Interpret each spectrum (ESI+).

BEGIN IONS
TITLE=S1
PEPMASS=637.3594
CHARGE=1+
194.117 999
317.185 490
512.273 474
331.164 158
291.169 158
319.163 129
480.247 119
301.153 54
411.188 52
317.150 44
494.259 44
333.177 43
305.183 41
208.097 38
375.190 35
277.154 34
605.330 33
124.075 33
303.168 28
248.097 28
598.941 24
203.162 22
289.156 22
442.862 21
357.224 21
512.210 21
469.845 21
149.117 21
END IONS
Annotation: Ion C35H49N4O7+, likely [M+H]+ of C35H48N4O7; structure open. Likely class: Tetrapyrroles and derivatives. tR 7.9 min.
Peaks:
  194.117 C11H16NO2+
  291.169 C16H23N2O3+
  301.153 C17H21N2O3+
  317.185 C18H25N2O3+
  319.163 C17H23N2O4+
  331.164 C18H23N2O4+
  411.188 C23H27N2O5+
  480.247 C27H34N3O5+ (loss of C8H15NO2)
  512.273 C28H38N3O6+ (loss of C7H11NO)

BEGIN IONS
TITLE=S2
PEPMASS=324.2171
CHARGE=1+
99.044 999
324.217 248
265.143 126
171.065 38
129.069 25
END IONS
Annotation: The ion is C18H30NO4+. tR 7.3 min.
Peaks:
  99.044 C5H7O2+
  265.143 C15H21O4+ (loss of C3H9N)
  324.217 C18H30NO4+ (precursor)

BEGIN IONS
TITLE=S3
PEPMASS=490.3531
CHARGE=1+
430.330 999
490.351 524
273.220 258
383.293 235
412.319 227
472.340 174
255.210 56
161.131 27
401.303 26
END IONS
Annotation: The ion is C29H48NO5+. Likely class: Steroids and steroid derivatives. tR 7.5 min.
Peaks:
  255.210 C19H27+
  273.220 C19H29O+
  383.293 C26H39O2+ (loss of C3H9NO3)
  412.319 C27H42NO2+ (loss of C2H6O3)
  430.330 C27H44NO3+ (loss of C2H4O2)
  472.340 C29H46NO4+ (loss of H2O)
  490.351 C29H48NO5+ (precursor)

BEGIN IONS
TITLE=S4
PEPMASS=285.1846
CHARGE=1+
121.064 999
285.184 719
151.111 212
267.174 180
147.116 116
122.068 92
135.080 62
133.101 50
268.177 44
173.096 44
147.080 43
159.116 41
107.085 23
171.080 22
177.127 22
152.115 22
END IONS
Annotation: Neutral formula C19H24O2 ([M+H]+); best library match Androsta-1,4-Dien-3,17-Dione, SMILES CC12C=CC(=O)C=C1CCC1C2CCC2(C)C(=O)CCC12. Compound class: Lipids and lipid-like molecules / Steroids and steroid derivatives. tR 7.3 min.
Peaks:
  107.085 C8H11+ (loss of C11H14O2)
  121.064 C8H9O+ (loss of C11H16O)
  133.101 C10H13+ (loss of C9H12O2)
  135.080 C9H11O+ (loss of C10H14O)
  147.080 C10H11O+ (loss of C9H14O)
  147.116 C11H15+ (loss of C8H10O2)
  151.111 C10H15O+ (loss of C9H10O)
  159.116 C12H15+ (loss of C7H10O2)
  171.080 C12H11O+ (loss of C7H14O)
  173.096 C12H13O+ (loss of C7H12O)
  177.127 C12H17O+ (loss of C7H8O)
  267.174 C19H23O+ (loss of H2O)
  285.184 C19H25O2+ (precursor)

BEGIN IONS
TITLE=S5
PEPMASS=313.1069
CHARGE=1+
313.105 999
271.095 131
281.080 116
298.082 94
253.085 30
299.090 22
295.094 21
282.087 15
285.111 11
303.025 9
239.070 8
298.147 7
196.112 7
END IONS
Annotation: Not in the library, but it fragments like 2-hydroxy-3,5,7,9-tetramethoxyphenanthrene (COc1cc(OC)c2c(c1)c(OC)cc1cc(O)c(OC)cc12) offset by -2.0157 = -H2. Ion C18H17O5+, neutral C18H16O5. The link is tentative. tR 7.6 min.
Peaks:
  253.085 C16H13O3+ (loss of C2H4O2)
  271.095 C16H15O4+ (loss of C2H2O)
  281.080 C17H13O4+ (loss of CH4O)
  282.087 C17H14O4+•
  285.111 C17H17O4+ (loss of CO)
  298.082 C17H14O5+•
  299.090 C17H15O5+ (loss of CH2)
  313.105 C18H17O5+ (precursor)

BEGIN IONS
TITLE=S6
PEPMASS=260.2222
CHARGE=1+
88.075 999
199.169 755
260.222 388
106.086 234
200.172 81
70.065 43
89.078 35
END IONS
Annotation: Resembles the [M+H]+ spectrum of Lauryl diethanolamide (CCCCCCCCCCCC(=O)N(CCO)CCO, m/z 288.2533); the precursor differs by -C2H4. Ion C14H30NO3+, neutral C14H29NO3. Probably C2H4 fewer (chain two carbons shorter); the site is not known. The scaffold is a hypothesis. tR 7.8 min.
Peaks:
  70.065 C4H8N+ (loss of C10H22O3)
  88.075 C4H10NO+ (loss of C10H20O2)
  106.086 C4H12NO2+ (loss of C10H18O)
  199.169 C12H23O2+ (loss of C2H7NO)
  260.222 C14H30NO3+ (precursor)

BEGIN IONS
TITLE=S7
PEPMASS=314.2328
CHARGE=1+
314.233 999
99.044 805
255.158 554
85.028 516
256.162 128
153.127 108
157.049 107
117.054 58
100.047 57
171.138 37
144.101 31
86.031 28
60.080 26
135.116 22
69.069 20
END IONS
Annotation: Fragments are those of a acylcarnitine. Mass fits CAR 10:1, C17H31NO4, as [M+H]+. tR 7.4 min.
Peaks:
  85.028 C4H5O2+
  99.044 C5H7O2+
  117.054 C5H9O3+ (loss of C12H23NO)
  153.127 C10H17O+ (loss of C7H15NO3)
  157.049 C7H9O4+ (loss of C10H23N)
  171.138 C10H19O2+ (loss of C7H13NO2)
  255.158 C14H23O4+ (loss of C3H9N)
  314.233 C17H32NO4+ (precursor)

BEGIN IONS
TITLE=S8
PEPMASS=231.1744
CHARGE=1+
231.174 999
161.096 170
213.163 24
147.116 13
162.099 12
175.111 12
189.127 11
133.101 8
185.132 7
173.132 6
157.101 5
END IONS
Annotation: The ion is C16H23O+. tR 8.0 min.
Peaks:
  133.101 C10H13+ (loss of C6H10O)
  147.116 C11H15+ (loss of C5H8O)
  161.096 C11H13O+ (loss of C5H10)
  175.111 C12H15O+ (loss of C4H8)
  185.132 C14H17+ (loss of C2H6O)
  189.127 C13H17O+ (loss of C3H6)
  213.163 C16H21+ (loss of H2O)
  231.174 C16H23O+ (precursor)

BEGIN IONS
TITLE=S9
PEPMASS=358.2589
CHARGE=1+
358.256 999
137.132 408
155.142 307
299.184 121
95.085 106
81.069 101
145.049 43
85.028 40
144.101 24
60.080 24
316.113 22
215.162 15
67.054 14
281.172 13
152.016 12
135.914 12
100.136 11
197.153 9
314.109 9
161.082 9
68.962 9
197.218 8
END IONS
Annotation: The ion is C19H36NO5+. tR 7.6 min.
Peaks:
  60.080 C3H10N+
  81.069 C6H9+
  85.028 C4H5O2+
  95.085 C7H11+
  137.132 C10H17+
  144.101 C7H14NO2+
  145.049 C6H9O4+
  155.142 C10H19O+
  299.184 C16H27O5+ (loss of C3H9N)
  358.256 C19H36NO5+ (precursor)

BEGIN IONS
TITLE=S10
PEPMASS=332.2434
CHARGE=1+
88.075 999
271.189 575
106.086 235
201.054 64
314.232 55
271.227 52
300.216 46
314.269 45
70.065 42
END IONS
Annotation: Ion C17H34NO5+, likely [M+H]+ of C17H33NO5; structure open. tR 7.4 min.
Peaks:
  70.065 C4H8N+
  88.075 C4H10NO+
  106.086 C4H12NO2+
  271.189 C15H27O4+ (loss of C2H7NO)
  271.227 C16H31O3+ (loss of CH3NO2)
  300.216 C16H30NO4+ (loss of CH4O)
  314.232 C17H32NO4+ (loss of H2O)
Chance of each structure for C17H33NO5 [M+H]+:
  O=C(O)CCCCCCCCCCCC(=O)OCCNCCO (in silico): 0.21
  none of these: 0.79

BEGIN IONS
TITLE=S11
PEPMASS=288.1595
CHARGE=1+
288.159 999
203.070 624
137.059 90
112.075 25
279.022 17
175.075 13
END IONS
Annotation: The ion is C17H22NO3+. tR 7.4 min.
Peaks:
  112.075 C6H10NO+ (loss of C11H12O2)
  137.059 C8H9O2+ (loss of C9H13NO)
  203.070 C12H11O3+ (loss of C5H11N)
  288.159 C17H22NO3+ (precursor)

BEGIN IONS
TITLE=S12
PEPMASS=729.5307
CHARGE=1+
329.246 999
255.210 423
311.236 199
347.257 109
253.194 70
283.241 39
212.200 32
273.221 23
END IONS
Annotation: Tentative composition C44H73O8+. Likely class: Steroids and steroid derivatives. tR 8.1 min.
Peaks:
  253.194 C19H25+
  255.210 C19H27+
  311.236 C22H31O+
  329.246 C22H33O2+
  347.257 C22H35O3+
Chance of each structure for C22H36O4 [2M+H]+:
  Bis-nor-chenodeoxycholic-acid, CC(C(=O)O)C1CCC2C3C(O)CC4CC(O)CCC4(C)C3CCC12C: 0.25
  Dinordeoxycholic acid, CC(C(=O)O)C1CCC2C3CCC4CC(O)CCC4(C)C3CC(O)C12C: 0.09
  CC1CC2C(C(O)CC3CC(O)CCC32C)C2CCC(C(C)C(=O)O)C12: 0.03
  none of these: 0.63

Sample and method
Source given for the study: environmental samples
Mass spectrometer: LTQ Orbitrap Elite
Material: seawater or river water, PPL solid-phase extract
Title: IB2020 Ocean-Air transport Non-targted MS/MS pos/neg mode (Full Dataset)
